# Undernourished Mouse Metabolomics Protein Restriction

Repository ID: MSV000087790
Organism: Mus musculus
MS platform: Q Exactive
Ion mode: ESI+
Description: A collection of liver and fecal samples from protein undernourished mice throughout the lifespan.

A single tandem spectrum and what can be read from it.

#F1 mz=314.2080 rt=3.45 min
70.065 (100, C4H8N+), 72.081 (23, C4H10N+), 86.096 (4, C5H12N+), 110.071 (5, C5H8N3+), 116.071 (7, C5H10NO2+), 169.133 (33, C9H17N2O+), 171.149 (3), 197.128 (28, C10H17N2O2+), 268.096 (5), 314.207 (19, precursor)
Result: C15H28N3O4+; most likely C15H27N3O4 as [M+H]+. No structure assigned.
Structure candidates for C15H27N3O4 [M+H]+, most likely first: Val-Pro-Val, CC(C)C(N)C(=O)N1CCCC1C(=O)NC(C(=O)O)C(C)C (0.22); Pro-Val-Val, CC(C)C(NC(=O)C(NC(=O)C1CCCN1)C(C)C)C(=O)O (0.08); Val-Val-Pro, CC(C)C(N)C(=O)NC(C(=O)N1CCCC1C(=O)O)C(C)C (0.06); none of these (0.64)
